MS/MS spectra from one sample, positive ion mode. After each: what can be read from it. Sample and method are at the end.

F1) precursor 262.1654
<85.0284, 999> <C4H5O2+>
<86.0315, 29>
<86.0963, 72> <C5H12N+>
<87.0319, 35>
<103.0386, 28>
<131.0570, 56>
<144.1019, 224> <C7H14NO2+>
<145.0497, 184> <C6H9O4+>
<182.1184, 84> <C10H16NO2+ (C2H8O3 lost)>
<185.0796, 43>
<200.1283, 259> <C10H18NO3+ (C2H6O2 lost)>
<204.1221, 32>
<228.1235, 59> <C11H18NO4+ (CH6O lost)>
<262.1650, 345> <precursor>
[M+H]+ of CAR 5:0;O, C12H23NO5 (rule-based lipid annotation). Only the carbons, unsaturation and extra oxygens of the chain are known. It comes off at 25 s.

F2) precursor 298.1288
<91.0553, 180> <C7H7+>
<120.0799, 608>
<121.0843, 165>
<130.0658, 300> <C9H8N+>
<131.0565, 396>
<132.0809, 354> <C9H10N+>
<144.0817, 218> <C10H10N+>
<156.0791, 159>
<184.0720, 141>
<198.0918, 155> <C13H12NO+>
<216.1003, 235>
<234.1130, 999> <C13H16NO3+ (CH2O2 + H2O lost)>
<262.1078, 366> <C14H16NO4+ (2 H2O lost)>
<280.1194, 166> <C14H18NO5+ (H2O lost)>
Likely formula C14H19NO6 ([M+H]+, ion C14H20NO6+). Class: Carboxylic acids and derivatives. (p = 0.96). It comes off at 37 s.
Possible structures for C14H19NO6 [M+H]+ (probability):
  O=C(O)C(Cc1ccccc1)NCC1(O)OCC(O)C1O, p=0.28
  O=CC(NC(Cc1ccccc1)C(=O)O)C(O)C(O)CO (in silico), p=0.05
  O=C(O)C(Cc1ccccc1)N=CC(O)C(O)C(O)CO (in silico), p=0.03
  something else, p=0.64

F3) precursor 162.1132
<58.0662, 23>
<60.0688, 15>
<60.0819, 41> <C3H10N+>
<83.0492, 32> <C5H7O+ (C2H9NO2 lost)>
<85.0284, 372> <C4H5O2+ (C3H11NO lost)>
<101.0606, 45> <C5H9O2+ (C2H7NO lost)>
<102.0920, 650> <C5H12NO+ (C2H4O2 lost)>
<103.0390, 579> <C4H7O3+ (C3H9N lost)>
<103.0959, 19>
<104.0420, 25>
<121.0474, 15>
<160.1334, 84>
<162.1133, 999> <precursor>
The ion is C7H16NO3+. (p = 1.00). It comes off at 16 s.

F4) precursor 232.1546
<74.0611, 27>
<84.0430, 22>
<84.0847, 18>
<85.0286, 999> <C4H5O2+>
<100.0220, 24>
<114.0662, 82>
<116.9620, 23>
<129.0800, 35>
<144.1015, 157> <C7H14NO2+ (C4H8O2 lost)>
<162.9679, 19>
<173.0805, 100> <C8H13O4+ (C3H9N lost)>
<188.0705, 25>
<216.0669, 30>
<232.1552, 94> <precursor>
acylcarnitine; CAR 4:0; C11H21NO4; [M+H]+. It comes off at 39 s.

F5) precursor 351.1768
<86.0957, 146> <C5H12N+>
<114.0653, 123>
<128.1064, 131> <C7H14NO+>
<154.0493, 174> <C7H8NO3+>
<164.1077, 470> <C10H14NO+>
<168.1022, 133> <C9H14NO2+>
<189.1243, 128> <C8H17N2O3+>
<196.1336, 143> <C11H18NO2+>
<202.0710, 228> <C8H12NO5+>
<212.1283, 360> <C11H18NO3+>
<230.1394, 999> <C11H20NO4+>
<267.1350, 879> <C13H19N2O4+ (CH8O4 lost)>
<297.1458, 229> <C14H21N2O5+ (3 H2O lost)>
<315.1562, 316> <C14H23N2O6+ (2 H2O lost)>
Likely formula C14H26N2O8 ([M+H]+, ion C14H27N2O8+). (p = 0.98). It comes off at 29 s.
Possible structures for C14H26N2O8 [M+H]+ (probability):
  CC(C)CC(NCC(=O)C(O)C(O)C(O)CO)C(=O)NCC(=O)O (in silico), p=0.10
  CCC(C)C(NCC(=O)C(O)C(O)C(O)CO)C(=O)NCC(=O)O (in silico), p=0.04
  something else, p=0.86

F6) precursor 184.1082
<95.0609, 50> <C5H7N2+ (C3H7NO2 lost)>
<96.0683, 100>
<97.0763, 135> <C5H9N2+ (C3H5NO2 lost)>
<97.9699, 43>
<109.0763, 49> <C6H9N2+ (C2H5NO2 lost)>
<110.0712, 121>
<113.9634, 67>
<122.0738, 54>
<123.0791, 106>
<124.0868, 224> <C6H10N3+ (C2H4O2 lost)>
<125.0943, 206>
<138.1027, 999> <C7H12N3+ (CH2O2 lost)>
<139.1037, 61>
<184.1093, 125> <precursor>
Level 3: related to the [M+H]+ ion of alpha-Methylhistidine, CC(N)(Cc1c[nH]cn1)C(=O)O, with +CH2 (+14.0157 Da). That gives C8H13N3O2 ([M+H]+). The formula is firmer than the structure. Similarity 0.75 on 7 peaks. It comes off at 35 s.

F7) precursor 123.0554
<78.0341, 261> <C5H4N+ (CH3NO lost)>
<79.0390, 44>
<80.0498, 999> <C5H6N+ (HNCO lost)>
<81.0529, 70>
<95.0602, 16>
<96.0442, 280> <C5H6NO+ (HCN lost)>
<97.0483, 32>
<105.0452, 38>
<106.0294, 24>
<123.0550, 649> <precursor>
C6H6N2O, seen as [M+H]+; assigned to Nicotinamide, NC(=O)c1cccnc1. (p = 0.91). It comes off at 21 s.
Possible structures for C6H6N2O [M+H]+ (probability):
  Nicotinamide, NC(=O)c1cccnc1, p=0.91
  something else, p=0.09

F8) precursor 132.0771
<69.0453, 69> <C3H5N2+ (CH5NO2 lost)>
<70.0669, 53>
<72.0562, 342>
<87.0560, 178> <C3H7N2O+ (CH3NO lost)>
<87.0796, 367>
<90.0548, 999> <C3H8NO2+ (CH2N2 lost)>
<114.0679, 178>
<115.0501, 50>
<132.0767, 860> <precursor>
[M+H]+ of Creatine (C4H9N3O2); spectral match. CN(CC(=O)O)C(=N)N. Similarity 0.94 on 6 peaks. It comes off at 18 s.

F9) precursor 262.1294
<84.0816, 58> <C5H10N+>
<85.0287, 999> <C4H5O2+>
<86.0962, 166> <C5H12N+>
<101.0234, 146> <C4H5O3+>
<103.0390, 100> <C4H7O3+>
<119.0156, 38>
<130.0491, 76> <C5H8NO3+>
<132.1022, 136> <C6H14NO2+>
<137.0464, 370> <C7H7NO2+•>
<144.1026, 239> <C7H14NO2+>
<203.0567, 56> <C8H11O6+ (C3H9N lost)>
<215.1402, 35>
<216.1253, 42>
<262.1294, 307> <precursor>
acylcarnitine; CAR 4:1;O2; C11H19NO6; [M+H]+. Only the carbons, unsaturation and extra oxygens of the chain are known. It comes off at 21 s.

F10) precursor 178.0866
<89.0388, 29> <C7H5+ (C3H7NO2 lost)>
<91.0546, 26> <C7H7+ (C3H5NO2 lost)>
<115.0536, 34> <C9H7+ (CH5NO2 lost)>
<117.0587, 24>
<132.0807, 25> <C9H10N+ (CH2O2 lost)>
<135.0439, 142> <C8H7O2+ (C2H5N lost)>
<137.0591, 120> <C8H9O2+ (C2H3N lost)>
<143.0483, 44>
<160.0770, 50> <C10H10NO+ (H2O lost)>
<162.0553, 259> <C9H8NO2+ (CH4 lost)>
<163.0629, 302> <C9H9NO2+•>
<164.0666, 27>
<176.0701, 33>
<178.0867, 999> <precursor>
The ion is C10H12NO2+. (p = 1.00). It comes off at 28 s.

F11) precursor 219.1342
<60.0464, 204>
<85.0284, 121> <C4H5O2+>
<86.0967, 999> <C5H12N+>
<90.0561, 66> <C3H8NO2+>
<98.0255, 72>
<124.0759, 106> <C7H10NO+ (C2H9NO3 lost)>
<130.0655, 223> <C9H8N+ (H11NO4 lost)>
<132.0445, 84>
<132.1021, 414> <C6H14NO2+ (C3H5NO2 lost)>
<157.0779, 89>
<158.0597, 193>
<172.0979, 65> <C8H14NO3+ (CH5NO lost)>
<173.1271, 108>
<175.0851, 56>
Likely formula C9H18N2O4 ([M+H]+, ion C9H19N2O4+). Class: Carboxylic acids and derivatives. (p = 0.95). It comes off at 36 s.
Possible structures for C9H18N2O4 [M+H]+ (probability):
  Serylleucine, CC(C)CC(NC(=O)C(N)CO)C(=O)O, p=0.30
  Ser-Ile, CCC(C)C(NC(=O)C(N)CO)C(=O)O, p=0.06
  something else, p=0.64

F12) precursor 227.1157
<70.0659, 43>
<83.0600, 32> <C4H7N2+>
<93.0452, 62> <C5H5N2+>
<95.0606, 84> <C5H7N2+>
<96.0806, 28>
<110.0716, 999> <C5H8N3+>
<111.0739, 50>
<114.0660, 173>
<122.0716, 154> <C6H8N3+>
<137.0461, 40>
<142.0870, 319>
<156.0775, 296> <C6H10N3O2+ (C3H5NO lost)>
<164.0815, 86> <C8H10N3O+ (CH5NO2 lost)>
<181.1100, 41> <C8H13N4O+ (CH2O2 lost)>
[M+H]+ of C9H14N4O3. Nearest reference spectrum Carnosine, NCCC(=O)NC(Cc1cnc[nH]1)C(=O)O; the fit is partial, so an isomer is as likely. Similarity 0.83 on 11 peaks. It comes off at 19 s.

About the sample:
Source given for the study: food metagenome
Acquired on: maXis
Preparation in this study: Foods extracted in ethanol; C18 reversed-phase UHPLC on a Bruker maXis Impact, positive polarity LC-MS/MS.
Material: food
Method: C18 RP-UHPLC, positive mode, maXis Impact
Extract: ethanol
Dose: 1x dilution
Study: FOOD Project - Plate 1
Repository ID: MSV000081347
